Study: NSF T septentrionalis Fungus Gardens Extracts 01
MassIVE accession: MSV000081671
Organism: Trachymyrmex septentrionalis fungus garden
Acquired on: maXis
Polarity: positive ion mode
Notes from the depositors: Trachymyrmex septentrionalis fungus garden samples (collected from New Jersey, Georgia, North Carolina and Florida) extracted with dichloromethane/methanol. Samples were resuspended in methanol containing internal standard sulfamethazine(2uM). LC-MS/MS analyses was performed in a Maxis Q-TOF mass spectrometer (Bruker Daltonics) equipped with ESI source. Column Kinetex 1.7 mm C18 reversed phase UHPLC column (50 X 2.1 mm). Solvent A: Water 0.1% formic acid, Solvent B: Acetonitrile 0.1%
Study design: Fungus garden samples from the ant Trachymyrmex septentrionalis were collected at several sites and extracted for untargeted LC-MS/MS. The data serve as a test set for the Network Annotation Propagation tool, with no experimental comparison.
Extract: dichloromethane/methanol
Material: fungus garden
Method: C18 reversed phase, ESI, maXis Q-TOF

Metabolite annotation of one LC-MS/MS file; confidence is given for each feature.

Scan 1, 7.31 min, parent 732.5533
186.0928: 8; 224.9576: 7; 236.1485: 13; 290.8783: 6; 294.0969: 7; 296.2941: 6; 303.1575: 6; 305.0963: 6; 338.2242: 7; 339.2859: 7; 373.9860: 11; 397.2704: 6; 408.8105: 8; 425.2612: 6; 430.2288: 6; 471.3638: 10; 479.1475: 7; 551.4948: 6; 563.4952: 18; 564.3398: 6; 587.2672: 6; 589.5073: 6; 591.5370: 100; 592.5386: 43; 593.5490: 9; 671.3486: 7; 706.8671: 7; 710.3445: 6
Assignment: Fragment formulas: 593.5490 C38H73O4+, 591.5370 C38H71O4+, 236.1485 C10H22NO5+. Lipid: PE 35:1 (C40H78NO8P, [M+H]+).

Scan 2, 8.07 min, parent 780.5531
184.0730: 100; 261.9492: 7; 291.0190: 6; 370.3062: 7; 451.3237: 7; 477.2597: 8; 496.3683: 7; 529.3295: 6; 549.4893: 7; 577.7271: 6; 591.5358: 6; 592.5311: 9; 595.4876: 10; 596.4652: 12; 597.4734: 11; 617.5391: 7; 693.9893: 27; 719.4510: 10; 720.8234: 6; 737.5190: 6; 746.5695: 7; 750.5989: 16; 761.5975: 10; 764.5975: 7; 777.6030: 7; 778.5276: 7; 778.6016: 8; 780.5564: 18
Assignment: Fragment formulas: 595.4876 C43H63O+, 592.5311 C37H70NO4+, 591.5358 C38H71O4+, 529.3295 C28H50O7P+, 477.2597 C23H42O8P+, 184.0730 C5H15NO4P+. Fragments are those of a phosphatidylcholine. Mass fits PC 36:5, C44H78NO8P, as [M+H]+. Sum composition; the individual chains are not resolved.

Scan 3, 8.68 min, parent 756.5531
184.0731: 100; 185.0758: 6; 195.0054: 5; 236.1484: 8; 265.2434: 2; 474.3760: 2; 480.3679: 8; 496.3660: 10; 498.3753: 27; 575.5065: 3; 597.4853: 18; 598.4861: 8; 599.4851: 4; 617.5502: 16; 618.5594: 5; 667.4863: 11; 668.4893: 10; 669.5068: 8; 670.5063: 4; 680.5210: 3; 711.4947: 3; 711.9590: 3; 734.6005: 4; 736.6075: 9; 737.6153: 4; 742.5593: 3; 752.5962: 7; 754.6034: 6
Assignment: Main product ions: 667.4863 C42H68O4P+, 617.5502 C40H73O4+, 236.1484 C10H22NO5+, 184.0731 C5H15NO4P+. Fragments are those of a phosphatidylcholine. Mass fits PC 34:3, C42H78NO8P, as [M+H]+.

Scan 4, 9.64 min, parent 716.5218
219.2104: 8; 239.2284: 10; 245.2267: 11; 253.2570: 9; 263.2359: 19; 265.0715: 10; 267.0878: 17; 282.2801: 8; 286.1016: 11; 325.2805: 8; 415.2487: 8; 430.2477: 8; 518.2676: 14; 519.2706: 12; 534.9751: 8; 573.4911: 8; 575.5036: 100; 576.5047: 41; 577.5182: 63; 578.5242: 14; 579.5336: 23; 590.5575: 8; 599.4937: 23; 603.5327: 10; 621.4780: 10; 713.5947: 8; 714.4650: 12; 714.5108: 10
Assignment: Peaks explained: 579.5336 C37H71O4+, 577.5182 C37H69O4+, 575.5036 C37H67O4+, 263.2359 C18H31O+. PE 34:2, C39H74NO8P, [M+H]+; phosphatidylethanolamine by its class-specific fragments. Sum composition; the individual chains are not resolved.

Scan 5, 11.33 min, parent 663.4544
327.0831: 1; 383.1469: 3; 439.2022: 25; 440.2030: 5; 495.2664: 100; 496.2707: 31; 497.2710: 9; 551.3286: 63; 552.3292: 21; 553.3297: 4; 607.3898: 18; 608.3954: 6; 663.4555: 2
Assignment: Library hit: Tris(2,4-di-tert-butylphenyl)phosphate; C42H63O4P; [M+H]+; C(C)(C)(C)c1ccc(OP(=O)(Oc2ccc(C(C)(C)C)cc2C(C)(C)C)Oc2ccc(C(C)(C)C)cc2C(C)(C)C)c(C(C)(C)C)c1. Compound class: Organic acids and derivatives / Organic phosphoric acids and derivatives.
